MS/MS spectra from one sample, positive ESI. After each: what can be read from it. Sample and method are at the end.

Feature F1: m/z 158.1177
55.9346 29
56.0497 567 C3H6N+
57.0700 96 C4H9+
65.0360 32
69.0699 206 C5H9+
70.0650 162 C4H8N+
72.0806 35
86.0963 524 C5H12N+
95.0852 47 C7H11+
102.0549 256 C4H8NO2+
102.0914 225 C5H12NO+
112.1120 999 C7H14N+
112.8607 33
130.1226 90 C7H16NO+
139.0546 34
158.1174 154 C8H16NO2+ (precursor)
Assignment: Ion C8H16NO2+, likely [M+H]+ of C8H15NO2; structure open. Eluted at 398 s.
Candidates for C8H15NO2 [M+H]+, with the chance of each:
2-(ethenylamino)-4-methylpentanoic acid, C=CNC(CC(C)C)C(=O)O: 13%
2-methyl-4-(2-methylpropyl)-1,3-oxazolidin-5-one, CC(C)CC1NC(C)OC1=O: 4%
none of these: 83%

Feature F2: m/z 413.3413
57.0701 26
67.0543 37
69.0700 46 C5H9+
81.0698 94 C6H9+
91.0544 35
95.0853 95 C7H11+
105.0699 35
107.0854 59 C8H11+
109.1010 72 C8H13+
126.9476 29
135.0803 999 C9H11O+
149.0957 42 C10H13O+
151.0760 40
160.0883 84
161.0959 262 C11H13O+
175.1115 970 C12H15O+
189.1275 438 C13H17O+
203.1417 29
272.2289 34
395.4683 34
413.3423 152 C28H45O2+ (precursor)
Assignment: Composition C28H45O2+; not identified further. Class: Prenol lipids. Eluted at 399 s.

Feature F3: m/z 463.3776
55.0544 38
67.0543 35
79.0540 37
81.0699 69 C6H9+
93.0699 69 C7H9+
95.0854 98 C7H11+
97.1008 28
105.0697 31
107.0854 31
109.1009 47 C8H13+
119.0858 27
121.1009 57 C9H13+
123.1173 32
139.1777 21
149.0960 999 C10H13O+
150.0998 42
151.0744 39
174.1031 36
175.1119 126 C12H15O+
189.1273 388 C13H17O+
203.1429 78 C14H19O+
367.7831 28
409.3478 48 C29H45O+
Assignment: Ion C29H51O4+, likely [M+H]+ of C29H50O4; structure open. Class: Prenol lipids. Eluted at 398 s.
Candidates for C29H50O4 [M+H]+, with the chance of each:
CC1=C(C)C(=O)C(CCC(C)(O)CCCC(C)CCCC(C)CCCC(C)CO)=C(C)C1=O: 6%
Cc1c(C)c2c(c(C)c1O)CCC(C)(CCCC(C)CC(O)CC(C)CCCC(C)(C)O)O2: 4%
Cc1cc(C)c2c(c1C)OC(C)(CCCC(C)CCCC(C)(O)CCC(O)C(C)(C)O)CC2 (in silico): 4%
Cc1c(C)c2c(c(C)c1O)CCC(C)(CCCC(C)CCCC(C)(O)CCCC(C)(C)O)O2: 4%
none of these: 82%

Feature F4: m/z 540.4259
50.9483 25
58.0593 24
67.0542 52 C5H7+
67.9725 29
69.0698 56 C5H9+
71.0491 37
81.0701 70 C6H9+
93.0698 72 C7H9+
95.0853 83 C7H11+
107.0855 53 C8H11+
109.1008 77 C8H13+
121.1008 63 C9H13+
123.1170 51 C9H15+
126.0223 31
135.0795 43 C9H11O+
149.0959 999 C10H13O+
161.0256 31
165.0907 197 C10H13O2+
189.1270 71 C13H17O+
205.1219 43 C13H17O2+
312.1024 30
399.7395 32
423.3249 116 C29H43O2+
441.3369 173 C29H45O3+
Assignment: Composition C31H58NO6+; not identified further. Class: Prenol lipids. Eluted at 403 s.

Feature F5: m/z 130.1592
57.0701 59 C4H9+
74.0234 36
74.0963 71 C4H12N+
77.9986 37
84.0809 29
86.0963 21
87.0039 164
88.1120 549 C5H14N+
113.9634 38
130.1590 999 C8H20N+ (precursor)
Assignment: Composition C8H20N+; not identified further. Class: Organonitrogen compounds. Eluted at 404 s.

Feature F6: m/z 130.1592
57.0701 63 C4H9+
74.0236 35
74.0963 84 C4H12N+
77.9986 34
84.0808 22
86.0962 20
87.0040 116
88.1120 542 C5H14N+
113.9637 24
130.1590 999 C8H20N+ (precursor)
Assignment: Composition C8H20N+; not identified further. Class: Organonitrogen compounds. Eluted at 396 s.

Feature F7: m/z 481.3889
55.0544 27
67.0543 54 C5H7+
69.0699 50 C5H9+
79.0542 41 C6H7+
81.0698 140 C6H9+
83.0854 40 C6H11+
91.0539 22
93.0700 65 C7H9+
95.0856 107 C7H11+
98.9841 31
105.0696 24
107.0855 54 C8H11+
109.1010 68 C8H13+
119.0860 27
121.1010 71 C9H13+
123.1169 32
131.0862 22
133.1012 23
137.1321 42 C10H17+
149.0960 999 C10H13O+
149.1331 24
150.0995 54
151.0752 183 C9H11O2+
163.1120 30
174.1042 33
175.1119 98 C12H15O+
177.0902 26
189.1274 410 C13H17O+
191.1063 85 C12H15O2+
203.1428 45 C14H19O+
205.1211 29
285.2199 22
409.3445 71 C29H45O+
426.9076 20
427.3618 93
Assignment: Ion formula probably C29H53O5+. Eluted at 400 s.

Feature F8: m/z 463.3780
67.0542 44 C5H7+
69.0698 40
79.0541 30
81.0699 125 C6H9+
91.0544 35
93.0700 73 C7H9+
95.0855 72 C7H11+
97.1013 24
105.0699 28
107.0855 49 C8H11+
108.0889 21
109.1014 60 C8H13+
119.0857 193 C9H11+
120.0887 114
121.0930 20
121.1012 57 C9H13+
123.1168 46 C9H15+
135.0805 56 C9H11O+
149.0962 999 C10H13O+
149.1320 24
150.0998 30
151.0755 29
174.1037 43
175.1118 113 C12H15O+
189.1273 499 C13H17O+
203.1429 106 C14H19O+
409.3448 47 C29H45O+
427.3571 71 C29H47O2+
Assignment: Composition C29H51O4+; not identified further. This ion alone may not settle the call. Eluted at 402 s.

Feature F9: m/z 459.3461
69.0336 46 C4H5O+
81.0698 31
91.0539 34 C7H7+
95.0855 20
105.0698 27 C8H9+
107.0855 167 C8H11+
119.0855 999 C9H11+
129.0546 24 C6H9O3+
135.0803 197 C9H11O+
149.0960 254 C10H13O+
281.1380 34
415.2107 79
441.3343 21 C29H45O3+
Assignment: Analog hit: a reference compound | CCC1C(O)C2C(CC(O)C3(C)C(C(C)CC(C)C(=O)O)CCC23)C2(C)CCC(O)CC12 | [M+H-2H2O]+ | delta +44.0262 | +C2H4O. Ion formula C29H47O4+. The scaffold is a hypothesis. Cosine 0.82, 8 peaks. Eluted at 404 s.

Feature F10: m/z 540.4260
55.0544 36
57.0240 36
58.9208 37
67.0543 43 C5H7+
69.0698 62 C5H9+
79.0541 65 C6H7+
81.0698 165 C6H9+
91.0543 65 C7H7+
93.0697 96 C7H9+
95.0853 100 C7H11+
98.9125 37
100.8843 34
107.0854 54 C8H11+
109.1012 208 C8H13+
119.0855 53 C9H11+
121.1014 74 C9H13+
123.1165 88 C9H15+
126.0221 76
149.0960 999 C10H13O+
165.0908 158 C10H13O2+
189.1275 87 C13H17O+
203.1067 48 C13H15O2+
275.2008 77 C18H27O2+
423.3227 115
441.3353 198 C29H45O3+
487.3430 48
Assignment: Composition C31H58NO6+; not identified further. Class: Prenol lipids. Eluted at 395 s.

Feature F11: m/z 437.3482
55.0543 39 C4H7+
60.0556 90
67.0542 84 C5H7+
69.0698 73 C5H9+
70.0651 490 C4H8N+
71.0490 25 C4H7O+
72.0806 47 C4H10N+
79.0539 36 C6H7+
81.0698 109 C6H9+
91.0538 23 C7H7+
93.0699 39 C7H9+
95.0857 105 C7H11+
97.1006 21 C7H13+
107.0855 37 C8H11+
109.1010 50 C8H13+
112.0870 116 C5H10N3+
114.1023 38 C5H12N3+
115.0863 56 C5H11N2O+
116.0704 154 C5H10NO2+
123.1165 27 C9H15+
123.1551 18
126.0220 24
130.0974 40 C5H12N3O+
158.0925 246 C6H12N3O2+
175.1185 92 C6H15N4O2+
377.3166 25 C23H41N2O2+
378.2964 35
437.3477 999 C24H45N4O3+ (precursor)
Assignment: Ion C24H45N4O3+, likely [M+H]+ of C24H44N4O3; structure open. Class: Carboxylic acids and derivatives. Eluted at 403 s.

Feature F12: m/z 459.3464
55.0543 52 C4H7+
64.0382 32
67.0541 94 C5H7+
69.0699 98 C5H9+
71.0933 33
79.0542 42 C6H7+
81.0698 178 C6H9+
91.0541 65 C7H7+
93.0697 84 C7H9+
95.0856 103 C7H11+
105.0698 42 C8H9+
107.0854 82 C8H11+
109.1014 120 C8H13+
119.0854 203 C9H11+
121.1014 63 C9H13+
123.0798 40 C8H11O+
135.0806 103 C9H11O+
149.0961 999 C10H13O+
149.1331 38
151.0755 93 C9H11O2+
165.0910 138 C10H13O2+
189.1274 94 C13H17O+
203.1069 48 C13H15O2+
231.1759 43
301.2149 42 C20H29O2+
312.7096 40
423.3257 108 C29H43O2+
Assignment: Ion formula probably C29H47O4+. Eluted at 396 s.

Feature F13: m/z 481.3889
55.0544 24
67.0542 40
69.0699 62 C5H9+
79.0540 35
81.0699 196 C6H9+
83.0853 22
93.0697 66 C7H9+
95.0854 90 C7H11+
98.9839 26
99.0803 55 C6H11O+
105.0697 39
107.0857 37
109.1012 108 C8H13+
119.0856 34
121.1011 66 C9H13+
123.0806 31
123.1174 49 C9H15+
125.9396 21
133.1009 36
135.1166 33
137.1323 31
147.1179 27
149.0961 999 C10H13O+
150.0998 37
151.0753 258 C9H11O2+
173.0960 24
174.1038 49
175.1113 97 C12H15O+
189.1273 433 C13H17O+
191.1064 103 C12H15O2+
203.1433 57 C14H19O+
205.1220 50 C13H17O2+
409.3469 91 C29H45O+
427.3600 122
435.0093 22
453.0459 21
Assignment: Ion formula probably C29H53O5+. Eluted at 396 s.

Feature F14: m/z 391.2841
67.0542 158 C5H7+
79.0542 87 C6H7+
81.0698 212 C6H9+
83.0855 74 C6H11+
91.0539 81 C7H7+
93.0697 163 C7H9+
95.0854 214 C7H11+
105.0698 166 C8H9+
107.0854 269 C8H11+
109.1010 156 C8H13+
117.0695 64 C9H9+
119.0856 233 C9H11+
121.1011 129 C9H13+
131.0855 112 C10H11+
133.1011 144 C10H13+
143.0860 58 C11H11+
145.1010 848 C11H13+
147.1170 164 C11H15+
149.0959 199 C10H13O+
149.1323 241 C11H17+
157.1013 66 C12H13+
159.1168 155 C12H15+
161.1322 57 C12H17+
171.1169 51 C13H15+
185.1318 76 C14H17+
187.1479 71 C14H19+
199.1479 217 C15H19+
201.1633 146 C15H21+
213.1634 130 C16H21+
215.1789 117 C16H23+
225.1635 74
245.1529 84 C16H21O2+
309.2574 999 C23H33+
337.2526 248 C24H33O+
355.2625 790 C24H35O2+
373.2733 554 C24H37O3+
Assignment: Composition C24H39O4+; not identified further. Class: Steroids and steroid derivatives. Eluted at 397 s.

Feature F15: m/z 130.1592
57.0700 80 C4H9+
74.0235 36
74.0963 70 C4H12N+
77.9987 38
84.0807 21
86.0964 22 C5H12N+
87.0040 152
88.1120 540 C5H14N+
96.0091 20
113.9636 27
130.1590 999 C8H20N+ (precursor)
Assignment: Composition C8H20N+; not identified further. Class: Organonitrogen compounds. Eluted at 400 s.

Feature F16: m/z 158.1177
55.0544 26
56.0497 481 C3H6N+
57.0701 71 C4H9+
69.0698 179 C5H9+
70.0651 90 C4H8N+
72.0808 32
80.8731 27
86.0964 394 C5H12N+
95.0854 32
98.0966 29
102.0550 253 C4H8NO2+
102.0911 180 C5H12NO+
112.1119 999 C7H14N+
130.1226 96 C7H16NO+
158.1178 162 C8H16NO2+ (precursor)
Assignment: Ion C8H16NO2+, likely [M+H]+ of C8H15NO2; structure open. Eluted at 403 s.
Candidates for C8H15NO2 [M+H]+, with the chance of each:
2-(ethenylamino)-4-methylpentanoic acid, C=CNC(CC(C)C)C(=O)O: 13%
2-methyl-4-(2-methylpropyl)-1,3-oxazolidin-5-one, CC(C)CC1NC(C)OC1=O: 4%
none of these: 83%

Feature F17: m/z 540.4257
67.0542 95 C5H7+
69.0699 129 C5H9+
73.0114 38
79.0544 56 C6H7+
81.0698 207 C6H9+
93.0698 74 C7H9+
95.0852 95 C7H11+
97.1010 42 C7H13+
105.0698 54 C8H9+
107.0855 86 C8H11+
109.1010 134 C8H13+
119.0856 117 C9H11+
121.1009 86 C9H13+
123.1169 92 C9H15+
133.1010 92 C10H13+
135.1175 51 C10H15+
149.0960 999 C10H13O+
165.0910 214 C10H13O2+
175.1120 47 C12H15O+
178.9586 43
189.1270 85 C13H17O+
383.2940 51
395.6547 48
423.3245 124 C29H43O2+
441.3340 238
450.7206 45
459.3496 68
Assignment: Composition C31H58NO6+; not identified further. Class: Prenol lipids. Eluted at 399 s.

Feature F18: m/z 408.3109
55.0544 52 C4H7+
67.0543 132 C5H7+
69.0700 106 C5H9+
81.0699 200 C6H9+
91.0543 83 C7H7+
93.0699 160 C7H9+
95.0856 209 C7H11+
105.0697 155 C8H9+
107.0855 235 C8H11+
109.1015 143 C8H13+
117.0703 62 C9H9+
119.0856 154 C9H11+
121.1011 177 C9H13+
131.0859 67 C10H11+
133.1016 71 C10H13+
135.1172 158 C10H15+
145.1012 576 C11H13+
147.1167 66 C11H15+
149.1328 140 C11H17+
157.1017 98 C12H13+
159.1172 138 C12H15+
161.1321 76 C12H17+
171.1169 85 C13H15+
173.1321 109 C13H17+
185.1338 61
199.1485 154 C15H19+
201.1647 85
213.1646 92 C16H21+
215.1794 75 C16H23+
309.2581 670 C23H33+
337.2506 133
355.2620 680 C24H35O2+
373.2733 999 C24H37O3+
391.2829 381 C24H39O4+
Assignment: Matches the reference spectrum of 12-Ketolithocholic acid. Formula C24H38O4, ion [M+NH4]+, structure CC(CCC(=O)O)C1CCC2C3CCC4CC(O)CCC4(C)C3CC(=O)C12C. Belongs to Lipids and lipid-like molecules > Steroids and steroid derivatives. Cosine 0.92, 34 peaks. Eluted at 401 s.

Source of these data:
Organism or sample type: Mus musculus
MS platform: Q Exactive
Study: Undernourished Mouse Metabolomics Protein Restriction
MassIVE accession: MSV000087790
